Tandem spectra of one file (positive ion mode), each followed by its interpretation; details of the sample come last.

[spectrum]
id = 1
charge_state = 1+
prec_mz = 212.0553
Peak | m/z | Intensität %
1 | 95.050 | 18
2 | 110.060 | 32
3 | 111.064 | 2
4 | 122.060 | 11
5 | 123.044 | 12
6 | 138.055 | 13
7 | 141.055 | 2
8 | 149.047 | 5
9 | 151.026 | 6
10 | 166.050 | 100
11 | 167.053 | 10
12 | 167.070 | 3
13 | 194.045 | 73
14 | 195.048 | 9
Ion formula C9H10NO5+; adduct and structure open. Confidence 1.00. Observed at 2.1 min.
Peak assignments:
m/z 194.045 C9H8NO4+ (H2O lost)
m/z 166.050 C8H8NO3+ (CH2O2 lost)
m/z 138.055 C7H8NO2+ (C2H2O3 lost)
m/z 123.044 C7H7O2+ (C2H3NO3 lost)
m/z 122.060 C7H8NO+ (C2H2O4 lost)
m/z 110.060 C6H8NO+
m/z 95.050 C6H7O+

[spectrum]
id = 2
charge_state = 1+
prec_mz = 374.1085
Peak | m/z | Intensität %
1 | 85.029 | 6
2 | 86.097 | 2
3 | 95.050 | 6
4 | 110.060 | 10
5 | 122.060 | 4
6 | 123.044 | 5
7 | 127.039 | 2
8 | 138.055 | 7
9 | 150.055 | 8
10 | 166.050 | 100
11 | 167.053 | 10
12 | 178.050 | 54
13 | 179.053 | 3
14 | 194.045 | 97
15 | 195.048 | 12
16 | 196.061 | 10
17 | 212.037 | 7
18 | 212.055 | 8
C15H19NO10, [M+H]+: DIMBOA + O-Hex or an isomer (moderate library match). COc1ccc2c(c1)OC(OC1OC(CO)C(O)C(O)C1O)C(=O)N2O. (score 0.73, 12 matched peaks). Observed at 2.1 min.
Peak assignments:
m/z 212.055 C9H10NO5+
m/z 196.061 C9H10NO4+
m/z 194.045 C9H8NO4+
m/z 178.050 C9H8NO3+
m/z 166.050 C8H8NO3+
m/z 138.055 C7H8NO2+
m/z 122.060 C7H8NO+
m/z 110.060 C6H8NO+
m/z 95.050 C6H7O+
m/z 85.029 C4H5O2+

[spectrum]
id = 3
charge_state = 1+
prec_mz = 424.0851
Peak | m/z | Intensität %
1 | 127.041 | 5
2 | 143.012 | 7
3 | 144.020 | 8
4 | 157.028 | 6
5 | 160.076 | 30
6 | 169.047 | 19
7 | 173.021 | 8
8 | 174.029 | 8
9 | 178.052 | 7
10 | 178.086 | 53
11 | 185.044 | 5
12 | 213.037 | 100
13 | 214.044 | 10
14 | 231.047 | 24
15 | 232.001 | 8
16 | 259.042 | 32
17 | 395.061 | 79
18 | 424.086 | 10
Likely formula C16H19NO11 ([M+Na]+, ion C16H19NNaO11+). Another ion of the same compound would help confirm this. Confidence 0.92. Observed at 2.3 min.
Peak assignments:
m/z 424.086 C16H19NNaO11+ (precursor)
m/z 395.061 C15H16NaO11+ (CH3N lost)
m/z 259.042 C8H12NaO8+
m/z 231.047 C7H12NaO7+
m/z 213.037 C7H10NaO6+
m/z 185.044 C8H9O5+
m/z 178.086 C10H12NO2+
m/z 173.021 C8H6NaO3+
m/z 169.047 C6H10NaO4+
m/z 160.076 C10H10NO+

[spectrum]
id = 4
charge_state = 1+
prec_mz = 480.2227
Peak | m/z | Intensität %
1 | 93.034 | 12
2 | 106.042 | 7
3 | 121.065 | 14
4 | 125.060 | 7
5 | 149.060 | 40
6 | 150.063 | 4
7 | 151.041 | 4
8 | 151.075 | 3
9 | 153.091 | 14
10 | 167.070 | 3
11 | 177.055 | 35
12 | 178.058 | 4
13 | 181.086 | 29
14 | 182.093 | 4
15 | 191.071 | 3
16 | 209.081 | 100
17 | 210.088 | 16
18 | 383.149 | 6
Likely formula C24H30O9 ([M+NH4]+, ion C24H34NO9+). Confidence 0.95. Observed at 2.2 min.
Peak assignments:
m/z 383.149 C22H23O6+ (C2H11NO3 lost)
m/z 209.081 C11H13O4+
m/z 181.086 C10H13O3+
m/z 177.055 C10H9O3+
m/z 153.091 C9H13O2+
m/z 149.060 C9H9O2+
m/z 125.060 C7H9O2+
m/z 121.065 C8H9O+
m/z 93.034 C6H5O+

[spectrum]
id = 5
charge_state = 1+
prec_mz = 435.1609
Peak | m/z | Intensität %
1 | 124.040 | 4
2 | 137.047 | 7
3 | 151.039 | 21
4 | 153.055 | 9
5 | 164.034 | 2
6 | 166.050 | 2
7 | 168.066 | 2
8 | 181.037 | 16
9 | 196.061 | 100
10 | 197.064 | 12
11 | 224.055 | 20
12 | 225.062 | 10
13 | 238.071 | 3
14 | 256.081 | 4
Likely formula C17H23NO11 ([M+NH4]+, ion C17H27N2O11+). Confidence 0.94. Observed at 2.2 min.
Chance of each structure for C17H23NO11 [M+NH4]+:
HDM2BOA-glucoside, COc1ccc2c(c1OC)OC(OC1OC(CO)C(O)C(O)C1O)C(=O)N2OC 48%
other 52%
Peak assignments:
m/z 256.081 C11H14NO6+
m/z 225.062 C7H13O8+
m/z 224.055 C10H10NO5+
m/z 196.061 C9H10NO4+
m/z 181.037 C8H7NO4+•
m/z 153.055 C8H9O3+
m/z 151.039 C8H7O3+

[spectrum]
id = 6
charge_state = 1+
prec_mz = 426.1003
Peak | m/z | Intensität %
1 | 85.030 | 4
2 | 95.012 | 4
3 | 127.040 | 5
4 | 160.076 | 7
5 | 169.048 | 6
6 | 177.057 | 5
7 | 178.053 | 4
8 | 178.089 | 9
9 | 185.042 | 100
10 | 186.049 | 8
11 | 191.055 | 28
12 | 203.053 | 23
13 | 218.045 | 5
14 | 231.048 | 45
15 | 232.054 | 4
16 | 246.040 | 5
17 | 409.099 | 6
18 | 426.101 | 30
Likely formula C16H21NO11 ([M+Na]+, ion C16H21NNaO11+). Likely class: Organooxygen compounds. Confidence 0.95. Observed at 2.1 min.
Chance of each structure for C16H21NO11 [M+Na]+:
COc1ccc2c(c1OC)OC(OC1OC(CO)C(O)C(O)C1O)C(=O)N2O 46%
COc1ccc2c(c1)OC(O)(C1(O)C(O)OC(CO)C(O)C1O)C(=O)N2OC 5%
COc1cc2c(cc1OC)N(O)C(=O)C(OC1OC(CO)C(O)C(O)C1O)O2 (in silico) 4%
COc1c(CO)ccc2c1OC(OC1OC(CO)C(O)C(O)C1O)C(=O)N2O 4%
other 41%
Peak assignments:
m/z 426.101 C16H21NNaO11+ (precursor)
m/z 231.048 C7H12NaO7+
m/z 218.045 C11H8NO4+
m/z 203.053 C6H12NaO6+
m/z 191.055 C7H11O6+
m/z 185.042 C6H10NaO5+
m/z 169.048 C6H10NaO4+
m/z 160.076 C10H10NO+
m/z 127.040 C6H7O3+

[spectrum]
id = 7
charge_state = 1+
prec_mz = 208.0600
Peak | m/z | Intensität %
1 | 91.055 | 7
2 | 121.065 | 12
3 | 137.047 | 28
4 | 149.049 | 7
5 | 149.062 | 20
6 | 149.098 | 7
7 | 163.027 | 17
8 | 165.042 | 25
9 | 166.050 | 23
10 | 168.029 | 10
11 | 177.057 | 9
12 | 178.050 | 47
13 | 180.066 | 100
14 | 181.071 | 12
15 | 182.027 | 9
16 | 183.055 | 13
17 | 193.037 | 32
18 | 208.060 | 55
Ion formula C10H10NO4+; adduct and structure open. Possibly formed in the source. Confidence 0.99. Observed at 2.1 min.
Peak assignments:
m/z 208.060 C10H10NO4+ (precursor)
m/z 193.037 C9H7NO4+•
m/z 180.066 C9H10NO3+ (CO lost)
m/z 178.050 C9H8NO3+ (CH2O lost)
m/z 168.029 C7H6NO4+ (C3H4 lost)
m/z 166.050 C8H8NO3+ (C2H2O lost)
m/z 165.042 C8H7NO3+•
m/z 163.027 C8H5NO3+•
m/z 137.047 C7H7NO2+•
m/z 121.065 C8H9O+ (C2HNO3 lost)
m/z 91.055 C7H7+

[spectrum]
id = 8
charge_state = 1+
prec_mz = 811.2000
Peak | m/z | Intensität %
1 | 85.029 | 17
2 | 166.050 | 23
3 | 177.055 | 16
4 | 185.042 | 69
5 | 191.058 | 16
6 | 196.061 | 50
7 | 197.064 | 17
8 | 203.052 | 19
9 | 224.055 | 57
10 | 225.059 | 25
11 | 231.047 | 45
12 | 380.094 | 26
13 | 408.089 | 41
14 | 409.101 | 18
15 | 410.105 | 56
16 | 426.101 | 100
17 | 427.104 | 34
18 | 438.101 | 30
No annotation. Observed at 2.1 min.

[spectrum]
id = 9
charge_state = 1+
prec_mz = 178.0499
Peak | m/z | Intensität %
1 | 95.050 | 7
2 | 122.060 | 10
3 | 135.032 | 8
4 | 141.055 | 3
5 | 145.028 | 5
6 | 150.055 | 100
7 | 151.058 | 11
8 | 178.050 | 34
Ion formula C9H8NO3+; adduct and structure open. Confidence 1.00. Observed at 2.2 min.
Peak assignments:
m/z 178.050 C9H8NO3+ (precursor)
m/z 150.055 C8H8NO2+ (CO lost)
m/z 122.060 C7H8NO+ (C2O2 lost)
m/z 95.050 C6H7O+ (C3HNO2 lost)

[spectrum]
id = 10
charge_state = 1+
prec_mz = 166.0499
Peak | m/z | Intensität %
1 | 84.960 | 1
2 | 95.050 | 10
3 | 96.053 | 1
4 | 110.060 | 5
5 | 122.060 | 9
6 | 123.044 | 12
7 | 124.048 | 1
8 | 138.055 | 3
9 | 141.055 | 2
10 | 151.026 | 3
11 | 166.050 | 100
Tentative: Coixol (C8H7NO3, [M+H]+), COc1ccc2[nH]c(=O)oc2c1, or a close isomer. Belongs to Benzoxazoles. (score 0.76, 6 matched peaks) Possibly an in-source product of scan 7. Observed at 2.1 min.
Peak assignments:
m/z 166.050 C8H8NO3+ (precursor)
m/z 151.026 C7H5NO3+•
m/z 138.055 C7H8NO2+ (CO lost)
m/z 123.044 C7H7O2+ (HNCO lost)
m/z 122.060 C7H8NO+ (CO2 lost)
m/z 110.060 C6H8NO+ (C2O2 lost)
m/z 95.050 C6H7O+ (C2HNO2 lost)

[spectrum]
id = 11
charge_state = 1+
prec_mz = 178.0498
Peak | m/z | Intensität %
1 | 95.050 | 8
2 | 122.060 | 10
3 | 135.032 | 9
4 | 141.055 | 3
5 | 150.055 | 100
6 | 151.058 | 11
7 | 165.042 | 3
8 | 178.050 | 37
Ion formula C9H8NO3+; adduct and structure open. Confidence 1.00. Observed at 2.3 min.
Peak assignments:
m/z 178.050 C9H8NO3+ (precursor)
m/z 150.055 C8H8NO2+ (CO lost)
m/z 122.060 C7H8NO+ (C2O2 lost)
m/z 95.050 C6H7O+ (C3HNO2 lost)

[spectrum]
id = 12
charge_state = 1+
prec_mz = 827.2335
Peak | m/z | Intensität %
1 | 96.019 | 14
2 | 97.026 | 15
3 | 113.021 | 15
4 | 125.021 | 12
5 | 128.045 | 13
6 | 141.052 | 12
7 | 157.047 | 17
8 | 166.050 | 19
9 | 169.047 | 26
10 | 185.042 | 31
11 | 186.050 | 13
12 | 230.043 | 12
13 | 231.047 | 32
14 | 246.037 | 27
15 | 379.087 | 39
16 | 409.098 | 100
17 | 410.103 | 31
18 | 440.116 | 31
No annotation. Observed at 2.3 min.

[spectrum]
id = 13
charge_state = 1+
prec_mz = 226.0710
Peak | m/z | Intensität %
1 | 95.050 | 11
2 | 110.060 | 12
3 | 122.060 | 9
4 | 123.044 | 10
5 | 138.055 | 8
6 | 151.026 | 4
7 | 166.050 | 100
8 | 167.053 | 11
Ion formula C10H12NO5+; adduct and structure open. Confidence 1.00. Observed at 2.3 min.
Peak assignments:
m/z 166.050 C8H8NO3+ (C2H4O2 lost)
m/z 138.055 C7H8NO2+ (C3H4O3 lost)
m/z 123.044 C7H7O2+
m/z 122.060 C7H8NO+
m/z 110.060 C6H8NO+
m/z 95.050 C6H7O+

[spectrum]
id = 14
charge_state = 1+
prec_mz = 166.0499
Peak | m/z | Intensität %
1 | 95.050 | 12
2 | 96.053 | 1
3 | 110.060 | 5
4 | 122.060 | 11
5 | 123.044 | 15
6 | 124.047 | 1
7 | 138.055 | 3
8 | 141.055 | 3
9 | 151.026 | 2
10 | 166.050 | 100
Formula C8H7NO3, ion [M+H]+. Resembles Coixol (COc1ccc2[nH]c(=O)oc2c1) but not peak for peak; possibly an isomer. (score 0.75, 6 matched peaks) Co-elutes with scan 12, which gives this ion as a fragment: possibly formed in the source. Observed at 2.3 min.
Peak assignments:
m/z 166.050 C8H8NO3+ (precursor)
m/z 151.026 C7H5NO3+•
m/z 138.055 C7H8NO2+ (CO lost)
m/z 123.044 C7H7O2+ (HNCO lost)
m/z 122.060 C7H8NO+ (CO2 lost)
m/z 110.060 C6H8NO+ (C2O2 lost)
m/z 95.050 C6H7O+ (C2HNO2 lost)

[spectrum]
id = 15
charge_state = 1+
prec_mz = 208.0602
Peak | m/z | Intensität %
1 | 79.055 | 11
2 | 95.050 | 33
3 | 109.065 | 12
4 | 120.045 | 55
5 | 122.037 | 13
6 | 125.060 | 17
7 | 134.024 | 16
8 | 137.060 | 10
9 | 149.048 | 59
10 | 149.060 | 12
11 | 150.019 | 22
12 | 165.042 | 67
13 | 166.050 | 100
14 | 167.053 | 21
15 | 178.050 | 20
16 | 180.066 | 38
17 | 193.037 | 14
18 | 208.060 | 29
Best ion formula, uncertain: C10H10NO4+. Confidence 0.81. Observed at 2.3 min.
Peak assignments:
m/z 208.060 C10H10NO4+ (precursor)
m/z 193.037 C9H7NO4+•
m/z 180.066 C9H10NO3+ (CO lost)
m/z 178.050 C9H8NO3+ (CH2O lost)
m/z 166.050 C8H8NO3+ (C2H2O lost)
m/z 165.042 C8H7NO3+•
m/z 150.019 C7H4NO3+ (C3H6O lost)
m/z 149.060 C9H9O2+ (CHNO2 lost)
m/z 149.048 C8H7NO2+•
m/z 137.060 C8H9O2+ (C2HNO2 lost)
m/z 134.024 C7H4NO2+ (C3H6O2 lost)
m/z 125.060 C7H9O2+ (C3HNO2 lost)
m/z 122.037 C7H6O2+•
m/z 120.045 C7H6NO+ (C3H4O3 lost)
m/z 109.065 C7H9O+ (C3HNO3 lost)
m/z 95.050 C6H7O+
m/z 79.055 C6H7+

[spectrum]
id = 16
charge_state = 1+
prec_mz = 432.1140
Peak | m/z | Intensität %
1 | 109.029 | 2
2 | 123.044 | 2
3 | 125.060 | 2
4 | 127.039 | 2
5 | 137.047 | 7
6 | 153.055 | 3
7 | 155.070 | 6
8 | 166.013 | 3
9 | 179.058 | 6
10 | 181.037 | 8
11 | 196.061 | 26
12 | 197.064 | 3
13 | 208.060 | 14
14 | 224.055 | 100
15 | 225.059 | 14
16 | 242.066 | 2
Ion formula C17H22NO12+; adduct and structure open. Likely class: Organooxygen compounds. Confidence 0.98. Observed at 2.2 min.
Peak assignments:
m/z 224.055 C10H10NO5+
m/z 208.060 C10H10NO4+
m/z 196.061 C9H10NO4+
m/z 155.070 C8H11O3+

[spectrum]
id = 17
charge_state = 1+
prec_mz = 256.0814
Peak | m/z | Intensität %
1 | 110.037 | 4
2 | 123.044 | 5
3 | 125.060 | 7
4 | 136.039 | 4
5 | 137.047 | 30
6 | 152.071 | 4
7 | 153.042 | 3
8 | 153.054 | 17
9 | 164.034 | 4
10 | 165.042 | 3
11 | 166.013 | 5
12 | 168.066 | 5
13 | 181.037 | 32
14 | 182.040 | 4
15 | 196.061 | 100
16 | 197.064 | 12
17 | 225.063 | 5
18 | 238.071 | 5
Likely formula C11H13NO6 ([M+H]+, ion C11H14NO6+). Confidence 0.98. Observed at 2.2 min.
Peak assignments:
m/z 238.071 C11H12NO5+ (H2O lost)
m/z 196.061 C9H10NO4+ (C2H4O2 lost)
m/z 181.037 C8H7NO4+•
m/z 168.066 C8H10NO3+ (C3H4O3 lost)
m/z 166.013 C7H4NO4+ (C4H10O2 lost)
m/z 164.034 C8H6NO3+ (C3H8O3 lost)
m/z 153.054 C8H9O3+
m/z 137.047 C7H7NO2+•
m/z 125.060 C7H9O2+
m/z 123.044 C7H7O2+

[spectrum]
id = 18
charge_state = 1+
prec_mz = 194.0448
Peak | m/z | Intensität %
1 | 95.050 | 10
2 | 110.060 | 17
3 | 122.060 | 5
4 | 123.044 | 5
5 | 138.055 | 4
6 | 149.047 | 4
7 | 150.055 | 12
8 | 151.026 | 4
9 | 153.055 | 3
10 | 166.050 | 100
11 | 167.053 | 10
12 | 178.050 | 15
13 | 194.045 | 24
Ion formula C9H8NO4+; adduct and structure open. Confidence 1.00. Observed at 2.2 min.
Peak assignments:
m/z 194.045 C9H8NO4+ (precursor)
m/z 166.050 C8H8NO3+ (CO lost)
m/z 150.055 C8H8NO2+ (CO2 lost)
m/z 138.055 C7H8NO2+ (C2O2 lost)
m/z 123.044 C7H7O2+ (C2HNO2 lost)
m/z 122.060 C7H8NO+ (C2O3 lost)
m/z 110.060 C6H8NO+ (C3O3 lost)
m/z 95.050 C6H7O+ (C3HNO3 lost)

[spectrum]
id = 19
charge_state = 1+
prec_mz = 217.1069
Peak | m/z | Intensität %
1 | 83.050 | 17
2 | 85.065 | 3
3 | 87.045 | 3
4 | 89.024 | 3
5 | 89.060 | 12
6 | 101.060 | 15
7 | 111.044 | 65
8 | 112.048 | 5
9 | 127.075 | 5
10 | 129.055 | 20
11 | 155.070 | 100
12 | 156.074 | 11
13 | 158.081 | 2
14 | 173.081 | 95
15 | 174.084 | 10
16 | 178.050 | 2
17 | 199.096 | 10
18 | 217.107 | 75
Ion formula C10H17O5+; adduct and structure open. Confidence 0.99. Observed at 2.3 min.
Peak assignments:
m/z 217.107 C10H17O5+ (precursor)
m/z 199.096 C10H15O4+ (H2O lost)
m/z 173.081 C8H13O4+ (C2H4O lost)
m/z 155.070 C8H11O3+ (C2H6O2 lost)
m/z 129.055 C6H9O3+ (C4H8O2 lost)
m/z 127.075 C7H11O2+ (C3H6O3 lost)
m/z 111.044 C6H7O2+
m/z 101.060 C5H9O2+
m/z 89.060 C4H9O2+
m/z 83.050 C5H7O+

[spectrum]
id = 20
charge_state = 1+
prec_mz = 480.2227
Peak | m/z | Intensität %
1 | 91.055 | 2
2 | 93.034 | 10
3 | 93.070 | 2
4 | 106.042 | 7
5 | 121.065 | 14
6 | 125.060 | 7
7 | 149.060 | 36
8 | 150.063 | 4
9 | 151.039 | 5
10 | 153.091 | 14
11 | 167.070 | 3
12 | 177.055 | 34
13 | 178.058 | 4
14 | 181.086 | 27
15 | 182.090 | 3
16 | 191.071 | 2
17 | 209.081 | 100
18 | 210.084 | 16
Likely formula C24H30O9 ([M+NH4]+, ion C24H34NO9+). Confidence 0.96. Observed at 2.1 min.
Peak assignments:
m/z 209.081 C11H13O4+
m/z 181.086 C10H13O3+
m/z 177.055 C10H9O3+
m/z 153.091 C9H13O2+
m/z 151.039 C8H7O3+
m/z 149.060 C9H9O2+
m/z 125.060 C7H9O2+
m/z 121.065 C8H9O+
m/z 93.034 C6H5O+

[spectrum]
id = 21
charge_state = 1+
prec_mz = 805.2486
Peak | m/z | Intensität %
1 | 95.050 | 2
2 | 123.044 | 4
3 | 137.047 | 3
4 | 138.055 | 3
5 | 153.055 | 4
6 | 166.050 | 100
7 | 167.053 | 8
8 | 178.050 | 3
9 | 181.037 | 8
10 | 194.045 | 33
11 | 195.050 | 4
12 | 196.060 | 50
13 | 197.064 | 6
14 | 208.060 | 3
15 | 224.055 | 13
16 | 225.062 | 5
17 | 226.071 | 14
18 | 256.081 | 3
Unknown. Observed at 2.3 min.

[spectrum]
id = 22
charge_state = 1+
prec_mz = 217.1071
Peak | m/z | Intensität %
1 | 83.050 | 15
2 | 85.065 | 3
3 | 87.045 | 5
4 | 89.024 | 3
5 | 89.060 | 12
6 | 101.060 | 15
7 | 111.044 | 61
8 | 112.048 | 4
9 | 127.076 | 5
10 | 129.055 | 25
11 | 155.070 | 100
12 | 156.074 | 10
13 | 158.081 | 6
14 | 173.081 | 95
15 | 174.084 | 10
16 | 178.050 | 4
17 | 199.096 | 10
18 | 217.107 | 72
Ion formula C10H17O5+; adduct and structure open. Confidence 0.99. Observed at 2.2 min.
Peak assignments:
m/z 217.107 C10H17O5+ (precursor)
m/z 199.096 C10H15O4+ (H2O lost)
m/z 173.081 C8H13O4+ (C2H4O lost)
m/z 155.070 C8H11O3+ (C2H6O2 lost)
m/z 129.055 C6H9O3+ (C4H8O2 lost)
m/z 127.076 C7H11O2+ (C3H6O3 lost)
m/z 111.044 C6H7O2+
m/z 101.060 C5H9O2+
m/z 89.060 C4H9O2+
m/z 87.045 C4H7O2+
m/z 83.050 C5H7O+

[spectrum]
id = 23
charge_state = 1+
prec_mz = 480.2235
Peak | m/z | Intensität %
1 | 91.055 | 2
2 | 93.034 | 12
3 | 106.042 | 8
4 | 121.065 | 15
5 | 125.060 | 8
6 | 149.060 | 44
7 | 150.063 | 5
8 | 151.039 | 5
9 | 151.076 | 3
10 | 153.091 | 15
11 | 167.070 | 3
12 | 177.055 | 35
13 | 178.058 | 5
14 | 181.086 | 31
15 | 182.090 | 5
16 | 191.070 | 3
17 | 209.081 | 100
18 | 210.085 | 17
Likely formula C24H30O9 ([M+NH4]+, ion C24H34NO9+). Confidence 0.96. Observed at 2.3 min.
Peak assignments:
m/z 209.081 C11H13O4+
m/z 181.086 C10H13O3+
m/z 177.055 C10H9O3+
m/z 153.091 C9H13O2+
m/z 151.039 C8H7O3+
m/z 149.060 C9H9O2+
m/z 125.060 C7H9O2+
m/z 121.065 C8H9O+
m/z 93.034 C6H5O+

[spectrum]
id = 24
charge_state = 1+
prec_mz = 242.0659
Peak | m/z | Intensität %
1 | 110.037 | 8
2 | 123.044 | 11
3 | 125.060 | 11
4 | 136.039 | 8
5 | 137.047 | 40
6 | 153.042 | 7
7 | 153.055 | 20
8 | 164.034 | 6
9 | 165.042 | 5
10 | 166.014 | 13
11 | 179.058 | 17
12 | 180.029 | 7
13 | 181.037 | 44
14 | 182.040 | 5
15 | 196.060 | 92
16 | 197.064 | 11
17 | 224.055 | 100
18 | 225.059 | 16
Ion formula C10H12NO6+; adduct and structure open. Confidence 1.00. Observed at 2.2 min.
Peak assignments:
m/z 224.055 C10H10NO5+ (H2O lost)
m/z 196.060 C9H10NO4+ (CH2O2 lost)
m/z 181.037 C8H7NO4+•
m/z 180.029 C8H6NO4+ (C2H6O2 lost)
m/z 179.058 C9H9NO3+•
m/z 166.014 C7H4NO4+ (C3H8O2 lost)
m/z 164.034 C8H6NO3+ (C2H6O3 lost)
m/z 153.055 C8H9O3+ (C2H3NO3 lost)
m/z 137.047 C7H7NO2+•
m/z 136.039 C7H6NO2+
m/z 125.060 C7H9O2+
m/z 123.044 C7H7O2+

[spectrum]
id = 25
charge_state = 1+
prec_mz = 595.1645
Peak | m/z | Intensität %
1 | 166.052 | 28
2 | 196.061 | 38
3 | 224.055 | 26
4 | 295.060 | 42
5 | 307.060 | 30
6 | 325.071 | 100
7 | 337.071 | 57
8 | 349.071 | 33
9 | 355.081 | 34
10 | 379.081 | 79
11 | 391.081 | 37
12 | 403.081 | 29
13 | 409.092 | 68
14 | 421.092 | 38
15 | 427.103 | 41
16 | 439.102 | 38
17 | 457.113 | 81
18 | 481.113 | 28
C27H30O15, seen as [M+H]+. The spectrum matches Vicenin 2, O=c1cc(-c2ccc(O)cc2)oc2c(C3OC(CO)C(O)C(O)C3O)c(O)c(C3OC(CO)C(O)C(O)C3O)c(O)c12 (MSI level 2). The isomer 5,7-dihydroxy-3-(4-hydroxyphenyl)-6,8-bis[3,4,5-trihydroxy-6-(hydroxymethyl)oxan-2-yl]chromen-4-one (O=c1c(-c2ccc(O)cc2)coc2c(C3OC(CO)C(O)C(O)C3O)c(O)c(C3OC(CO)C(O)C(O)C3O)c(O)c12) fits about as well. (Phenylpropanoids and polyketides / Flavonoids). Observed at 2.1 min.
Peak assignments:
m/z 481.113 C25H21O10+
m/z 457.113 C23H21O10+
m/z 427.103 C22H19O9+
m/z 355.081 C19H15O7+
m/z 337.071 C19H13O6+
m/z 325.071 C18H13O6+
m/z 307.060 C18H11O5+
m/z 295.060 C17H11O5+

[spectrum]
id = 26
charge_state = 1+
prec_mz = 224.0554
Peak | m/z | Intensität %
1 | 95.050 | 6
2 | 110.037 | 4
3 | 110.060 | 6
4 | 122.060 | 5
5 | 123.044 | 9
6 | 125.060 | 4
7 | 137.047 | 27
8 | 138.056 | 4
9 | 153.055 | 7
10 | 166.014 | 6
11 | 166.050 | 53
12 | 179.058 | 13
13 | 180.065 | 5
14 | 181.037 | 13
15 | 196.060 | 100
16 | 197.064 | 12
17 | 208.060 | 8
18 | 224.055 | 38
Ion formula C10H10NO5+; adduct and structure open. Confidence 0.99. Observed at 2.2 min.
Peak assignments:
m/z 224.055 C10H10NO5+ (precursor)
m/z 196.060 C9H10NO4+ (CO lost)
m/z 181.037 C8H7NO4+•
m/z 179.058 C9H9NO3+•
m/z 166.050 C8H8NO3+ (C2H2O2 lost)
m/z 166.014 C7H4NO4+ (C3H6O lost)
m/z 153.055 C8H9O3+ (C2HNO2 lost)
m/z 138.056 C7H8NO2+ (C3H2O3 lost)
m/z 137.047 C7H7NO2+•
m/z 125.060 C7H9O2+ (C3HNO3 lost)
m/z 123.044 C7H7O2+
m/z 122.060 C7H8NO+
m/z 110.060 C6H8NO+
m/z 95.050 C6H7O+

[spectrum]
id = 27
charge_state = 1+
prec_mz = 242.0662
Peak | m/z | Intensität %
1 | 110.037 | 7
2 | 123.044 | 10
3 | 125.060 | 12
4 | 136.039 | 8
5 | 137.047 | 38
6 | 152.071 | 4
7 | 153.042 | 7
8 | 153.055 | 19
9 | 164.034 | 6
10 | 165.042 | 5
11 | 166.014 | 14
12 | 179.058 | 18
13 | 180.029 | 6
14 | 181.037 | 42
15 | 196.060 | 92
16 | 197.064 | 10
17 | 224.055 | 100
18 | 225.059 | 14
Likely formula C10H11NO6 ([M+H]+, ion C10H12NO6+). Confidence 1.00. Observed at 2.3 min.
Chance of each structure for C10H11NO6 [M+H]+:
2,4-Dihydroxy-7,8-dimethoxy-2H-1,4-benzoxazin-3(4H)-one, COc1ccc2c(c1OC)OC(O)C(=O)N2O 15%
2,4-Dihydroxy-6,7-dimethoxy-2H-1,4-benzoxazin-3(4H)-one, COc1cc2c(cc1OC)N(O)C(=O)C(O)O2 8%
COc1cc(CC(=O)O)c([N+](=O)[O-])cc1OC 4%
other 73%
Peak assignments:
m/z 224.055 C10H10NO5+ (H2O lost)
m/z 196.060 C9H10NO4+ (CH2O2 lost)
m/z 181.037 C8H7NO4+•
m/z 180.029 C8H6NO4+ (C2H6O2 lost)
m/z 179.058 C9H9NO3+•
m/z 166.014 C7H4NO4+ (C3H8O2 lost)
m/z 164.034 C8H6NO3+ (C2H6O3 lost)
m/z 153.055 C8H9O3+ (C2H3NO3 lost)
m/z 152.071 C8H10NO2+ (C2H2O4 lost)
m/z 137.047 C7H7NO2+•
m/z 136.039 C7H6NO2+
m/z 125.060 C7H9O2+
m/z 123.044 C7H7O2+

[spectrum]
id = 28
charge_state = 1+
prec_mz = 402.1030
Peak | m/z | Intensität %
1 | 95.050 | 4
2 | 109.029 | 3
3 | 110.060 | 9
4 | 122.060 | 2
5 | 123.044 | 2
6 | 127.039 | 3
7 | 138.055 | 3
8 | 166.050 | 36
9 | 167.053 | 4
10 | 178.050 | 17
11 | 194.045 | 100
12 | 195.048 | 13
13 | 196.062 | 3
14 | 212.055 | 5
Likely formula C16H19NO11 ([M+H]+, ion C16H20NO11+). Confidence 0.99. Observed at 2.3 min.
Peak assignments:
m/z 212.055 C9H10NO5+
m/z 194.045 C9H8NO4+
m/z 178.050 C9H8NO3+
m/z 166.050 C8H8NO3+
m/z 110.060 C6H8NO+

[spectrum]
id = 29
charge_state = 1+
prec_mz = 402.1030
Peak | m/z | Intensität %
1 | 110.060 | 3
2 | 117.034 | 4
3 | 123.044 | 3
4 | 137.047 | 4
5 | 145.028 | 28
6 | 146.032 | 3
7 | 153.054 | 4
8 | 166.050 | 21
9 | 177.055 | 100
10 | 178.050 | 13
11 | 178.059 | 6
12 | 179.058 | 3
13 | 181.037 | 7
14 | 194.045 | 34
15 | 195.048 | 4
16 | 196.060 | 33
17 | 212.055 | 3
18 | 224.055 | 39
Best ion formula, uncertain: C16H20NO11+. Another ion of the same compound would help confirm this. Confidence 0.78. Observed at 2.1 min.
Peak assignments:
m/z 224.055 C10H10NO5+
m/z 196.060 C9H10NO4+
m/z 194.045 C9H8NO4+
m/z 178.050 C9H8NO3+
m/z 177.055 C10H9O3+
m/z 166.050 C8H8NO3+
m/z 145.028 C9H5O2+

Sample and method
Source: Zea mays
Acquired on: Q-Exactive
Run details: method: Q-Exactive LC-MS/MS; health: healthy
Title: 3D-Maize I
